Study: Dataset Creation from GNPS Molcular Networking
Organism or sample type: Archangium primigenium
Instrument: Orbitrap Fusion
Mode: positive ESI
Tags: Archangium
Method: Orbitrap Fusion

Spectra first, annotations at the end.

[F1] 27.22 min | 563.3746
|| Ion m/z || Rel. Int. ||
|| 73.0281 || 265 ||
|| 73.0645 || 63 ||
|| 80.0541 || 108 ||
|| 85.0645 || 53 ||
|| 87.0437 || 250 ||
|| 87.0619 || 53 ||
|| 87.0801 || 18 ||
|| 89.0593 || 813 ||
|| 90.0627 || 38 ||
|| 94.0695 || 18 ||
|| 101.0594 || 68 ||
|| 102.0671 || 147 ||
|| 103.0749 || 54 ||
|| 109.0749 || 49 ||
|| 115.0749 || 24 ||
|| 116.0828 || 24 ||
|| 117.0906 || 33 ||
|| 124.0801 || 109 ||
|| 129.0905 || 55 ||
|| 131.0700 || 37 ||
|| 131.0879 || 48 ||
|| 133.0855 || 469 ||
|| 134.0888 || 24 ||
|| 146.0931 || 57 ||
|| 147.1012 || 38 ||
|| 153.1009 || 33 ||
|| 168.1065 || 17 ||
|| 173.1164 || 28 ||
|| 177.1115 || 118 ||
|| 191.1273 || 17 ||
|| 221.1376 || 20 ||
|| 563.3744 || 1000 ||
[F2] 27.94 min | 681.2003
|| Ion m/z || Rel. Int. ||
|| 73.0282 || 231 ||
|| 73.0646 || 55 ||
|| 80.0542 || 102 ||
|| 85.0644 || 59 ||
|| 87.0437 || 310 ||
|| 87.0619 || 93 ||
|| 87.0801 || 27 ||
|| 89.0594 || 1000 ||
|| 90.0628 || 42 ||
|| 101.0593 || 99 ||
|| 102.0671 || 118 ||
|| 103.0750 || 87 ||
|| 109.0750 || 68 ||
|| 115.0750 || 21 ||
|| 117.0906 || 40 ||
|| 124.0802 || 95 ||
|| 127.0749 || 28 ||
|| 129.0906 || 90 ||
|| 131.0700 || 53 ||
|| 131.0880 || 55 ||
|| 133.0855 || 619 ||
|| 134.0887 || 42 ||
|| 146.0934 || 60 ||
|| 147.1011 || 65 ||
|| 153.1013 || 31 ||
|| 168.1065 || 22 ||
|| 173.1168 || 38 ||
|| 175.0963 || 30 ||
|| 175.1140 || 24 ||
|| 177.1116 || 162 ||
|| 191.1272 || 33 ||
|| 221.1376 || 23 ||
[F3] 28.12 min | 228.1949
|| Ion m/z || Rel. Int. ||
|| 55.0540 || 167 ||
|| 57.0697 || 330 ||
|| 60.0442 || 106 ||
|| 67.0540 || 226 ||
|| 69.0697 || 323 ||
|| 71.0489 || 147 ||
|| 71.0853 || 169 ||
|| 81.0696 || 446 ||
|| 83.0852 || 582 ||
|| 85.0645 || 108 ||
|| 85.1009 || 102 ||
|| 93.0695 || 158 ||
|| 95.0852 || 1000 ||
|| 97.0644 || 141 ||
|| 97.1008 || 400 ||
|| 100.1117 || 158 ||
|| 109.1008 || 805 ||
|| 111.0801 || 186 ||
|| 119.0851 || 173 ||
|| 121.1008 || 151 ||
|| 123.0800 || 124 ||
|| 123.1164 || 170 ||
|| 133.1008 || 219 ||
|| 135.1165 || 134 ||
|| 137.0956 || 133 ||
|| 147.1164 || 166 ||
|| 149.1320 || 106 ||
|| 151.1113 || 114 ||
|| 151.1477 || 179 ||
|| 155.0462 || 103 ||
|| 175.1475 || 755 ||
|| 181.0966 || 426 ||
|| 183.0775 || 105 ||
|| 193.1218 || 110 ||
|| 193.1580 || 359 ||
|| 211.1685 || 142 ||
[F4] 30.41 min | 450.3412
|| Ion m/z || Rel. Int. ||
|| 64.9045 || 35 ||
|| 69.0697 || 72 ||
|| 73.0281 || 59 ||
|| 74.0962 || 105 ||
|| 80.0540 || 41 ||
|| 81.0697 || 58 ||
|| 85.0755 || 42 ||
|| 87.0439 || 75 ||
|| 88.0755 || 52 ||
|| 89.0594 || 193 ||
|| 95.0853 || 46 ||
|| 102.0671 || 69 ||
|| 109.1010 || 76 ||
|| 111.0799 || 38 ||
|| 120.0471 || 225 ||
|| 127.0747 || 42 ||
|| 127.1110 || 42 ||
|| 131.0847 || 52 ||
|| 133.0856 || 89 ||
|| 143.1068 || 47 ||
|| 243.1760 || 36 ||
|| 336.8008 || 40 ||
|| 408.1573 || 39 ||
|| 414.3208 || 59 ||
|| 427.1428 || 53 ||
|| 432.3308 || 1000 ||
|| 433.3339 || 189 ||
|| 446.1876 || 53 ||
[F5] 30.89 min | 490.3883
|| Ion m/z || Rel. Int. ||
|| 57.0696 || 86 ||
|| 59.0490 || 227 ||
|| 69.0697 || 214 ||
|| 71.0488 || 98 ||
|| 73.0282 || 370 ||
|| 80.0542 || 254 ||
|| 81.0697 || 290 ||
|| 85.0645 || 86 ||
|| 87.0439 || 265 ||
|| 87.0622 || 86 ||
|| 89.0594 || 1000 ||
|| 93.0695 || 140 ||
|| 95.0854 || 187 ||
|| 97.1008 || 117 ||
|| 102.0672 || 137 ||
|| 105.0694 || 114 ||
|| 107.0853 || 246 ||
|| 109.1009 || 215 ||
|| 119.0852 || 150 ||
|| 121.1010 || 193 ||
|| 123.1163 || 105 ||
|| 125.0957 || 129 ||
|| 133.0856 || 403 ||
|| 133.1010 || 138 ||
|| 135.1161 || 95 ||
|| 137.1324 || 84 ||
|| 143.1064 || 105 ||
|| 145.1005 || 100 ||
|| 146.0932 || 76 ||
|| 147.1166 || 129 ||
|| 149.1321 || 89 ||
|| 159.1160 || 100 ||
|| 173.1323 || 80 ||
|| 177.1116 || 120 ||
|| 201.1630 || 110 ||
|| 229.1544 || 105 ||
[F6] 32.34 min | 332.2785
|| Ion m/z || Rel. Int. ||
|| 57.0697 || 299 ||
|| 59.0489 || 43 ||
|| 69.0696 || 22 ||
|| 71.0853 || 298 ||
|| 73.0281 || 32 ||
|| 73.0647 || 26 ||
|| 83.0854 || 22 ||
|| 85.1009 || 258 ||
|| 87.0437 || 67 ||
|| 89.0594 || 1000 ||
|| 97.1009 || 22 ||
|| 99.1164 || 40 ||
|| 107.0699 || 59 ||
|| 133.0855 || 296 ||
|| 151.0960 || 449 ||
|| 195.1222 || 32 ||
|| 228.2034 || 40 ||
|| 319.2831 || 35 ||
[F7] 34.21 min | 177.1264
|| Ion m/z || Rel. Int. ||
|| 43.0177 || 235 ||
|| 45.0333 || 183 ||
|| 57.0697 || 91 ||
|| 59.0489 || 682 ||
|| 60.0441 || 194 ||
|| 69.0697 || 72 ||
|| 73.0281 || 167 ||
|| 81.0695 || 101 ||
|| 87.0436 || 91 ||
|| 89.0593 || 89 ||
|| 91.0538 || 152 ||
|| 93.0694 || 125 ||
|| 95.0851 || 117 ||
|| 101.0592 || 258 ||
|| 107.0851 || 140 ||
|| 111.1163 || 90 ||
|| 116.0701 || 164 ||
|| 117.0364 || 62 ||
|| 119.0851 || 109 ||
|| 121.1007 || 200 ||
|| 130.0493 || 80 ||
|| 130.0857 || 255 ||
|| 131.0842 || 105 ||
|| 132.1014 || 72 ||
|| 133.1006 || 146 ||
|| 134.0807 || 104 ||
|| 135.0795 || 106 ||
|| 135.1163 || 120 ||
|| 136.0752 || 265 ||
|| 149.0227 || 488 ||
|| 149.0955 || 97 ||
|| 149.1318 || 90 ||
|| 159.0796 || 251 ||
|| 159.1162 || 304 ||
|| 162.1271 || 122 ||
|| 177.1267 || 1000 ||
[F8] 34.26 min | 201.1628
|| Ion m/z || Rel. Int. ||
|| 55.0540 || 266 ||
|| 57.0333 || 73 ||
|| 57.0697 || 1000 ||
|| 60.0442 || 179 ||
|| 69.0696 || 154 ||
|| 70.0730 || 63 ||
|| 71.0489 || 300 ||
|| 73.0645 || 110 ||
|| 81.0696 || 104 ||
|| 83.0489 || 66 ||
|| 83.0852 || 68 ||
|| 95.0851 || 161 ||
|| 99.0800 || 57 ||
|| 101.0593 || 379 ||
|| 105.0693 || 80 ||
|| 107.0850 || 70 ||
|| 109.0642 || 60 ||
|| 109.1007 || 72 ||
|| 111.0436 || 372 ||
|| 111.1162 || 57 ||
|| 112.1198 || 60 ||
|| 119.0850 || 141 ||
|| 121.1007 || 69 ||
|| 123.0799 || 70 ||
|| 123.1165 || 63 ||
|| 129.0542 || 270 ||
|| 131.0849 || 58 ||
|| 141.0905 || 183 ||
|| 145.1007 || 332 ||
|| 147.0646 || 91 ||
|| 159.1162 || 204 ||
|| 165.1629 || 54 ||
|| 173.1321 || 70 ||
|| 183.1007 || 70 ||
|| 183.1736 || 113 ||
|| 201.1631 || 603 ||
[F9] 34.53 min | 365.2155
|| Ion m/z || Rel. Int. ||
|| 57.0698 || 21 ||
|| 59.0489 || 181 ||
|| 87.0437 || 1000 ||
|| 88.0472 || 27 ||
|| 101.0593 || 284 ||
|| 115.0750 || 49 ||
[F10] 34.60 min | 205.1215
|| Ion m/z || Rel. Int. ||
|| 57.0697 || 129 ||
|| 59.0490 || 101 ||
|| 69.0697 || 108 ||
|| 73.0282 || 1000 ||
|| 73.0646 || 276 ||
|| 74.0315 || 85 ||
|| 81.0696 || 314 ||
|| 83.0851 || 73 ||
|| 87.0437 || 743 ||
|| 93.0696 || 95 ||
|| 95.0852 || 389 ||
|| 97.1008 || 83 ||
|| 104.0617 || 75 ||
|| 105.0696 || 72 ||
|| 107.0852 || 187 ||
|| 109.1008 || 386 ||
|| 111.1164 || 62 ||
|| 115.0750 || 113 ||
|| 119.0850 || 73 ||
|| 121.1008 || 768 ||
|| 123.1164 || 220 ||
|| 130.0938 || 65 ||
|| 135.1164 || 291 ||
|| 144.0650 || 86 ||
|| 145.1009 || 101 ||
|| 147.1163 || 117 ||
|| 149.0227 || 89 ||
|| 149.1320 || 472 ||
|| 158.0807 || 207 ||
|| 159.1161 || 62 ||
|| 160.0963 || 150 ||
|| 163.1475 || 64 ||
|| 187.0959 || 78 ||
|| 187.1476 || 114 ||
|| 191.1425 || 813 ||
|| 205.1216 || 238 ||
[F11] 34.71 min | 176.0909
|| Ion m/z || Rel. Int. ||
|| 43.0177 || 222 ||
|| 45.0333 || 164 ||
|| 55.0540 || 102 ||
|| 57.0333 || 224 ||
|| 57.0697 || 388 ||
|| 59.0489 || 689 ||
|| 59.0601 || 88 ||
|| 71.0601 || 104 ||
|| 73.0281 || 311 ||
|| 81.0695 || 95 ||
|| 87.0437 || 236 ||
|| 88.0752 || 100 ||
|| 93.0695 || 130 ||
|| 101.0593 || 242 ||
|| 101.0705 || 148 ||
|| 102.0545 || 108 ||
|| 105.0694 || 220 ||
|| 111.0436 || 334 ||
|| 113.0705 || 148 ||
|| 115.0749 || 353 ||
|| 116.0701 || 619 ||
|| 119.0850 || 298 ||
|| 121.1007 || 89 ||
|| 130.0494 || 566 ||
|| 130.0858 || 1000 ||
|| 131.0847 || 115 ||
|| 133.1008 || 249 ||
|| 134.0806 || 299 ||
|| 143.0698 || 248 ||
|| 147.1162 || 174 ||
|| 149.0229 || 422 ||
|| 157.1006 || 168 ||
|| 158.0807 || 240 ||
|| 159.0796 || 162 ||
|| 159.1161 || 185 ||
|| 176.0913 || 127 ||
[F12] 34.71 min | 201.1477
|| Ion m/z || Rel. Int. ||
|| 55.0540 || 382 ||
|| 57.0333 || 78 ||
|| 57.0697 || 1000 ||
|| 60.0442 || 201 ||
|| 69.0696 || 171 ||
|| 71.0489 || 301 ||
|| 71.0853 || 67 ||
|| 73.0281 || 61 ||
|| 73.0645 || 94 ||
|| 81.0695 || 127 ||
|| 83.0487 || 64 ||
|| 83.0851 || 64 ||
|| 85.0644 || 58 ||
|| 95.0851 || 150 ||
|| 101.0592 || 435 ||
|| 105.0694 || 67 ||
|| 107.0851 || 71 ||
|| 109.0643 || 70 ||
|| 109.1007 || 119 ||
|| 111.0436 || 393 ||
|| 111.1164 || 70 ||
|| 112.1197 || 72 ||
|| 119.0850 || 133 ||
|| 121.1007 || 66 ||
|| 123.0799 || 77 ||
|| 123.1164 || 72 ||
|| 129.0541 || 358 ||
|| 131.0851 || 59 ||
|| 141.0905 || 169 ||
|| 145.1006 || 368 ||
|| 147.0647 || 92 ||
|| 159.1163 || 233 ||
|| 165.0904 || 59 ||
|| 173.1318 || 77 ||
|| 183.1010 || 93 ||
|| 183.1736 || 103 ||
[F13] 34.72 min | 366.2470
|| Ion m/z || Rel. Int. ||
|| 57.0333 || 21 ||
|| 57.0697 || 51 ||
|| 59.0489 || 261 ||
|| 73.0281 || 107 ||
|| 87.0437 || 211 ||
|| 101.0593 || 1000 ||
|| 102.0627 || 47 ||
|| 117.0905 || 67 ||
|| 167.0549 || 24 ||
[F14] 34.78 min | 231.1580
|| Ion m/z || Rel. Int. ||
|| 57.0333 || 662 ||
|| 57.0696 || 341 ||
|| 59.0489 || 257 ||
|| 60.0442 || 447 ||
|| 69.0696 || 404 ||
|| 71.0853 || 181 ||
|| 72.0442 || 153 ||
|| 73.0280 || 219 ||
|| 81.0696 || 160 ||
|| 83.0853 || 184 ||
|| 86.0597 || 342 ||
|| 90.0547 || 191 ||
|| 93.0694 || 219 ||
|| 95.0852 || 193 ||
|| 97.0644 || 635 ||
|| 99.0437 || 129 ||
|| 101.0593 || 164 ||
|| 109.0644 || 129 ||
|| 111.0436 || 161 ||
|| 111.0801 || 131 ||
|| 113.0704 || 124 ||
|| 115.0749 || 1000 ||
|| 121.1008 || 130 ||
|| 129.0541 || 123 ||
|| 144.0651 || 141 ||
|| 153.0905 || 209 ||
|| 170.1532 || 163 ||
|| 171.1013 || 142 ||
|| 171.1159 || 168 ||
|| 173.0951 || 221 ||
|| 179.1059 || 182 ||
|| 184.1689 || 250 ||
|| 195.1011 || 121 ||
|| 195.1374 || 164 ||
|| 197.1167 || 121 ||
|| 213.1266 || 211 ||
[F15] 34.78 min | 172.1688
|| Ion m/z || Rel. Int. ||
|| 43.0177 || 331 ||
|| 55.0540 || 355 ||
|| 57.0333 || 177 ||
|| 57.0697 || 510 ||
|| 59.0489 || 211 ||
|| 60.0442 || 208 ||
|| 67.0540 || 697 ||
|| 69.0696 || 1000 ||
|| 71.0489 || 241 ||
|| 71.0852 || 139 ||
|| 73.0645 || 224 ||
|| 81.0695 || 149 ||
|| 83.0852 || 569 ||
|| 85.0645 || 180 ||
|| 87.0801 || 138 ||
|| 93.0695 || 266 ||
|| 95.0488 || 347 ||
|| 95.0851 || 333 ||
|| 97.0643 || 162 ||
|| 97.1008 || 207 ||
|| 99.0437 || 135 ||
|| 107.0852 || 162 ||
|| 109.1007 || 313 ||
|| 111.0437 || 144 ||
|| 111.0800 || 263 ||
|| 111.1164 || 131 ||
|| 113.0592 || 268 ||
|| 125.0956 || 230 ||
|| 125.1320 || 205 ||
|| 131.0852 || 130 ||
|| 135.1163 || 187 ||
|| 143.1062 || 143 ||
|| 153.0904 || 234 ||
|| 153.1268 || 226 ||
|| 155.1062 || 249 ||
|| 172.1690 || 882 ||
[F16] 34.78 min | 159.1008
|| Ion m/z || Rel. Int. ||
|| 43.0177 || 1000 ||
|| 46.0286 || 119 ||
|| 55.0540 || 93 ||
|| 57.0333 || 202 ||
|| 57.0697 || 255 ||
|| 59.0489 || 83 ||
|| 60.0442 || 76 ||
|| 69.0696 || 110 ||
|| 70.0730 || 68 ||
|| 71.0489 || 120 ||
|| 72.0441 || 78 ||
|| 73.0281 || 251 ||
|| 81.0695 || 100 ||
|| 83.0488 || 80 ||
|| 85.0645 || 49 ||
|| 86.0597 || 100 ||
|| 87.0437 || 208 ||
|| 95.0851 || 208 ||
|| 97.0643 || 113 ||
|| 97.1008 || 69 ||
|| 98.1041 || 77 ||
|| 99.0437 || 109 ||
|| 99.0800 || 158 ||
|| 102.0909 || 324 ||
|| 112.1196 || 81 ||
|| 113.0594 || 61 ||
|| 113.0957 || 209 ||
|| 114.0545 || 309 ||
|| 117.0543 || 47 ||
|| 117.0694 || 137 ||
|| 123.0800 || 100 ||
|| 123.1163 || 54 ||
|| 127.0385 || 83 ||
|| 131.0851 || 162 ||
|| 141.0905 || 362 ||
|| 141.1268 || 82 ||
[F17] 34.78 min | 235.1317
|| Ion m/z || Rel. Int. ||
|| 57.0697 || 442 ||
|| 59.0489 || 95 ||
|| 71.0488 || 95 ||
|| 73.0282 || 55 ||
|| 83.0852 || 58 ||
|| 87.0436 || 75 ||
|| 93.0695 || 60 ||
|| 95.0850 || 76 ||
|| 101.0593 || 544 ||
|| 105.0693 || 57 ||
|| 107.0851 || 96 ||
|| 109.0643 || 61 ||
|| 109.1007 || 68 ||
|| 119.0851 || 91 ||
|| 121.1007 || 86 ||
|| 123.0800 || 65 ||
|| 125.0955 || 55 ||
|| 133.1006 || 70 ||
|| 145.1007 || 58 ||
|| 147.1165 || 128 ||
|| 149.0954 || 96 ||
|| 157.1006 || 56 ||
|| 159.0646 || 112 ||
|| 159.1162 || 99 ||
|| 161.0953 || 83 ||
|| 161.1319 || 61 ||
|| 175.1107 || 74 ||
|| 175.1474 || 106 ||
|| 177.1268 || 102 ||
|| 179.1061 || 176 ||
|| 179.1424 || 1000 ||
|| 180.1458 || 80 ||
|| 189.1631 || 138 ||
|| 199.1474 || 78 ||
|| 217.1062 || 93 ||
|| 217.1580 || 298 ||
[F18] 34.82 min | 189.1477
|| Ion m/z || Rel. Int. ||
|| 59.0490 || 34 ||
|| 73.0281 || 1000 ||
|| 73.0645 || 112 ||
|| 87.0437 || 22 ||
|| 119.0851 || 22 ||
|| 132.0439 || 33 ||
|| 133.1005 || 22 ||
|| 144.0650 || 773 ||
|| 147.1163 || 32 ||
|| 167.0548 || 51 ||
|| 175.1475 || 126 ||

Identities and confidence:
F1 (563.3746): C27H56NaO10+; most likely C27H56O10 as [M+Na]+. No structure assigned. Another ion of the same compound would help confirm this.
Assigned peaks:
563.3744 = C27H56NaO10+ (precursor)
177.1115 = C8H17O4+
147.1012 = C7H15O3+
133.0855 = C6H13O3+
131.0700 = C6H11O3+
129.0905 = C7H13O2+
117.0906 = C6H13O2+
103.0749 = C5H11O2+
101.0594 = C5H9O2+
89.0593 = C4H9O2+
87.0437 = C4H7O2+
85.0645 = C5H9O+
73.0645 = C4H9O+
73.0281 = C3H5O2+
F2 (681.2003): Formula only (level 4): C31H36O17, [M+H]+.
Assigned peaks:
177.1116 = C8H17O4+
147.1011 = C7H15O3+
133.0855 = C6H13O3+
131.0700 = C6H11O3+
129.0906 = C7H13O2+
103.0750 = C5H11O2+
101.0593 = C5H9O2+
89.0594 = C4H9O2+
87.0437 = C4H7O2+
85.0644 = C5H9O+
73.0646 = C4H9O+
73.0282 = C3H5O2+
F3 (228.1949): The ion is C13H26NO2+. Likely class: Fatty Acyls. Confidence 1.00.
Assigned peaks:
211.1685 = C13H23O2+ loss of NH3
193.1580 = C13H21O+ loss of H2O + NH3
175.1475 = C13H19+ loss of 2 H2O + NH3
151.1477 = C11H19+ loss of C2H7NO2
151.1113 = C10H15O+ loss of C3H11NO
149.1320 = C11H17+ loss of C2H9NO2
147.1164 = C11H15+ loss of C2H11NO2
135.1165 = C10H15+ loss of C3H11NO2
133.1008 = C10H13+ loss of C3H13NO2
123.1164 = C9H15+
123.0800 = C8H11O+
121.1008 = C9H13+
119.0851 = C9H11+
111.0801 = C7H11O+
109.1008 = C8H13+
100.1117 = C6H14N+
97.1008 = C7H13+
97.0644 = C6H9O+
95.0852 = C7H11+
93.0695 = C7H9+
85.1009 = C6H13+
85.0645 = C5H9O+
83.0852 = C6H11+
81.0696 = C6H9+
71.0853 = C5H11+
71.0489 = C4H7O+
69.0697 = C5H9+
67.0540 = C5H7+
60.0442 = C2H6NO+
57.0697 = C4H9+
55.0540 = C4H7+
F4 (450.3412): Best formula C23H47NO7 as [M+H]+; not identified further.
Assigned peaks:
432.3308 = C23H46NO6+ loss of H2O
414.3208 = C23H44NO5+ loss of 2 H2O
143.1068 = C8H15O2+
133.0856 = C6H13O3+
131.0847 = C10H11+
127.1110 = C8H15O+
127.0747 = C7H11O2+
109.1010 = C8H13+
95.0853 = C7H11+
89.0594 = C4H9O2+
88.0755 = C4H10NO+
87.0439 = C4H7O2+
81.0697 = C6H9+
74.0962 = C4H12N+
73.0281 = C3H5O2+
69.0697 = C5H9+
F5 (490.3883): C30H52NO4+; most likely C30H48O4 as [M+NH4]+. No structure assigned.
Assigned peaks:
201.1630 = C15H21+
173.1323 = C13H17+
159.1160 = C12H15+
149.1321 = C11H17+
147.1166 = C11H15+
145.1005 = C11H13+
143.1064 = C8H15O2+
137.1324 = C10H17+
135.1161 = C10H15+
133.1010 = C10H13+
125.0957 = C8H13O+
123.1163 = C9H15+
121.1010 = C9H13+
119.0852 = C9H11+
109.1009 = C8H13+
107.0853 = C8H11+
105.0694 = C8H9+
97.1008 = C7H13+
95.0854 = C7H11+
93.0695 = C7H9+
87.0439 = C4H7O2+
85.0645 = C5H9O+
81.0697 = C6H9+
73.0282 = C3H5O2+
71.0488 = C4H7O+
69.0697 = C5H9+
59.0490 = C3H7O+
57.0696 = C4H9+
F6 (332.2785): The ion is C18H38NO4+. Another ion of the same compound would help confirm this.
Assigned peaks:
151.0960 = C6H15O4+
107.0699 = C4H11O3+
87.0437 = C4H7O2+
85.1009 = C6H13+
71.0853 = C5H11+
59.0489 = C3H7O+
57.0697 = C4H9+
F7 (177.1264): The ion is C12H17O+. Confidence 0.97.
Assigned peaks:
177.1267 = C12H17O+ (precursor)
159.1162 = C12H15+ loss of H2O
149.1318 = C11H17+ loss of CO
149.0955 = C10H13O+ loss of C2H4
135.1163 = C10H15+ loss of C2H2O
135.0795 = C9H11O+ loss of C3H6
133.1006 = C10H13+ loss of C2H4O
131.0842 = C10H11+ loss of C2H6O
121.1007 = C9H13+ loss of C3H4O
119.0851 = C9H11+ loss of C3H6O
111.1163 = C8H15+ loss of C4H2O
107.0851 = C8H11+ loss of C4H6O
95.0851 = C7H11+ loss of C5H6O
93.0694 = C7H9+ loss of C5H8O
91.0538 = C7H7+ loss of C5H10O
81.0695 = C6H9+ loss of C6H8O
69.0697 = C5H9+
59.0489 = C3H7O+
57.0697 = C4H9+
45.0333 = C2H5O+
43.0177 = C2H3O+
F8 (201.1628): The ion is C15H21+. Confidence 0.97.
Assigned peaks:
201.1631 = C15H21+ (precursor)
173.1321 = C13H17+ loss of C2H4
159.1162 = C12H15+ loss of C3H6
145.1007 = C11H13+ loss of C4H8
131.0849 = C10H11+ loss of C5H10
123.1165 = C9H15+ loss of C6H6
121.1007 = C9H13+ loss of C6H8
119.0850 = C9H11+ loss of C6H10
111.1162 = C8H15+ loss of C7H6
109.1007 = C8H13+ loss of C7H8
107.0850 = C8H11+ loss of C7H10
105.0693 = C8H9+ loss of C7H12
95.0851 = C7H11+
83.0852 = C6H11+
81.0696 = C6H9+
69.0696 = C5H9+
57.0697 = C4H9+
55.0540 = C4H7+
F9 (365.2155): Tentative composition C17H33O8+. Another ion of the same compound would help confirm this. Confidence 0.74.
Assigned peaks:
115.0750 = C6H11O2+
101.0593 = C5H9O2+
87.0437 = C4H7O2+
59.0489 = C3H7O+
F10 (205.1215): The ion is C13H17O2+.
Assigned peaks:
205.1216 = C13H17O2+ (precursor)
159.1161 = C12H15+ loss of CH2O2
149.1320 = C11H17+ loss of C2O2
147.1163 = C11H15+ loss of C2H2O2
145.1009 = C11H13+ loss of C2H4O2
135.1164 = C10H15+ loss of C3H2O2
123.1164 = C9H15+ loss of C4H2O2
121.1008 = C9H13+ loss of C4H4O2
119.0850 = C9H11+ loss of C4H6O2
115.0750 = C6H11O2+ loss of C7H6
109.1008 = C8H13+ loss of C5H4O2
107.0852 = C8H11+ loss of C5H6O2
105.0696 = C8H9+
97.1008 = C7H13+
95.0852 = C7H11+
93.0696 = C7H9+
87.0437 = C4H7O2+
83.0851 = C6H11+
81.0696 = C6H9+
73.0646 = C4H9O+
73.0282 = C3H5O2+
69.0697 = C5H9+
59.0490 = C3H7O+
57.0697 = C4H9+
F11 (176.0909): C7H14NO4+; most likely C7H13NO4 as [M+H]+. No structure assigned. Confidence 0.98.
Assigned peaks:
176.0913 = C7H14NO4+ (precursor)
158.0807 = C7H12NO3+ loss of H2O
134.0806 = C5H12NO3+ loss of C2H2O
130.0858 = C6H12NO2+ loss of CH2O2
130.0494 = C5H8NO3+ loss of C2H6O
116.0701 = C5H10NO2+ loss of C2H4O2
115.0749 = C6H11O2+ loss of CH3NO2
111.0436 = C6H7O2+ loss of CH7NO2
102.0545 = C4H8NO2+ loss of C3H6O2
101.0593 = C5H9O2+ loss of C2H5NO2
88.0752 = C4H10NO+ loss of C3H4O3
87.0437 = C4H7O2+ loss of C3H7NO2
81.0695 = C6H9+ loss of CH5NO4
73.0281 = C3H5O2+
59.0489 = C3H7O+
57.0697 = C4H9+
57.0333 = C3H5O+
55.0540 = C4H7+
45.0333 = C2H5O+
43.0177 = C2H3O+
F12 (201.1477): The ion is C11H21O3+. Confidence 0.97.
Assigned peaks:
141.0905 = C8H13O2+ loss of C3H8O
131.0851 = C10H11+ loss of CH10O3
129.0541 = C6H9O3+ loss of C5H12
123.1164 = C9H15+ loss of C2H6O3
123.0799 = C8H11O+ loss of C3H10O2
121.1007 = C9H13+ loss of C2H8O3
119.0850 = C9H11+ loss of C2H10O3
111.1164 = C8H15+ loss of C3H6O3
109.1007 = C8H13+ loss of C3H8O3
109.0643 = C7H9O+ loss of C4H12O2
107.0851 = C8H11+ loss of C3H10O3
105.0694 = C8H9+ loss of C3H12O3
101.0592 = C5H9O2+
95.0851 = C7H11+
85.0644 = C5H9O+
83.0851 = C6H11+
83.0487 = C5H7O+
81.0695 = C6H9+
73.0645 = C4H9O+
73.0281 = C3H5O2+
71.0853 = C5H11+
71.0489 = C4H7O+
69.0696 = C5H9+
57.0697 = C4H9+
57.0333 = C3H5O+
55.0540 = C4H7+
F13 (366.2470): C17H36NO7+; most likely C17H32O7 as [M+NH4]+. No structure assigned.
Assigned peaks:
117.0905 = C6H13O2+
101.0593 = C5H9O2+
87.0437 = C4H7O2+
73.0281 = C3H5O2+
59.0489 = C3H7O+
57.0697 = C4H9+
F14 (231.1580): C12H23O4+; most likely C12H22O4 as [M+H]+. No structure assigned.
Assigned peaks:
197.1167 = C11H17O3+ loss of CH6O
195.1374 = C12H19O2+ loss of 2 H2O
179.1059 = C11H15O2+ loss of CH8O2
171.1013 = C9H15O3+ loss of C3H8O
153.0905 = C9H13O2+ loss of C3H10O2
129.0541 = C6H9O3+
121.1008 = C9H13+
115.0749 = C6H11O2+
111.0801 = C7H11O+
111.0436 = C6H7O2+
109.0644 = C7H9O+
101.0593 = C5H9O2+
99.0437 = C5H7O2+
97.0644 = C6H9O+
95.0852 = C7H11+
93.0694 = C7H9+
83.0853 = C6H11+
81.0696 = C6H9+
73.0280 = C3H5O2+
71.0853 = C5H11+
69.0696 = C5H9+
59.0489 = C3H7O+
57.0696 = C4H9+
57.0333 = C3H5O+
F15 (172.1688): The ion is C10H22NO+. Confidence 1.00.
Assigned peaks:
172.1690 = C10H22NO+ (precursor)
125.1320 = C9H17+ loss of CH5NO
111.1164 = C8H15+ loss of C2H7NO
109.1007 = C8H13+ loss of C2H9NO
97.1008 = C7H13+ loss of C3H9NO
95.0851 = C7H11+ loss of C3H11NO
93.0695 = C7H9+ loss of C3H13NO
87.0801 = C5H11O+ loss of C5H11N
85.0645 = C5H9O+ loss of C5H13N
83.0852 = C6H11+ loss of C4H11NO
81.0695 = C6H9+ loss of C4H13NO
73.0645 = C4H9O+ loss of C6H13N
71.0852 = C5H11+
71.0489 = C4H7O+
69.0696 = C5H9+
67.0540 = C5H7+
59.0489 = C3H7O+
57.0697 = C4H9+
57.0333 = C3H5O+
55.0540 = C4H7+
43.0177 = C2H3O+
F16 (159.1008): C8H15O3+; most likely C8H14O3 as [M+H]+. No structure assigned. Confidence 0.99.
Assigned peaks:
141.0905 = C8H13O2+ loss of H2O
123.0800 = C8H11O+ loss of 2 H2O
117.0543 = C5H9O3+ loss of C3H6
113.0957 = C7H13O+ loss of CH2O2
113.0594 = C6H9O2+ loss of C2H6O
99.0800 = C6H11O+ loss of C2H4O2
99.0437 = C5H7O2+ loss of C3H8O
97.1008 = C7H13+ loss of CH2O3
97.0643 = C6H9O+ loss of C2H6O2
95.0851 = C7H11+ loss of CH2O2 + H2O
87.0437 = C4H7O2+ loss of C4H8O
85.0645 = C5H9O+ loss of C3H6O2
83.0488 = C5H7O+ loss of C3H8O2
81.0695 = C6H9+ loss of C2H6O3
73.0281 = C3H5O2+ loss of C5H10O
71.0489 = C4H7O+ loss of C4H8O2
69.0696 = C5H9+ loss of C3H6O3
59.0489 = C3H7O+
57.0697 = C4H9+
57.0333 = C3H5O+
55.0540 = C4H7+
43.0177 = C2H3O+
F17 (235.1317): The ion is C14H19O3+.
Assigned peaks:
179.1424 = C12H19O+ loss of C2O2
179.1061 = C11H15O2+ loss of C3H4O
177.1268 = C12H17O+ loss of C2H2O2
175.1107 = C12H15O+ loss of C2H4O2
161.1319 = C12H17+ loss of C2H2O3
161.0953 = C11H13O+ loss of C3H6O2
159.1162 = C12H15+ loss of C2H4O3
157.1006 = C12H13+ loss of C2H6O3
149.0954 = C10H13O+ loss of C4H6O2
147.1165 = C11H15+ loss of C3H4O3
145.1007 = C11H13+ loss of C3H6O3
133.1006 = C10H13+
125.0955 = C8H13O+
123.0800 = C8H11O+
121.1007 = C9H13+
119.0851 = C9H11+
109.1007 = C8H13+
109.0643 = C7H9O+
107.0851 = C8H11+
105.0693 = C8H9+
101.0593 = C5H9O2+
95.0850 = C7H11+
93.0695 = C7H9+
87.0436 = C4H7O2+
83.0852 = C6H11+
73.0282 = C3H5O2+
71.0488 = C4H7O+
59.0489 = C3H7O+
57.0697 = C4H9+
F18 (189.1477): C10H21O3+; most likely C10H20O3 as [M+H]+. No structure assigned.
Assigned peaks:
73.0645 = C4H9O+
73.0281 = C3H5O2+
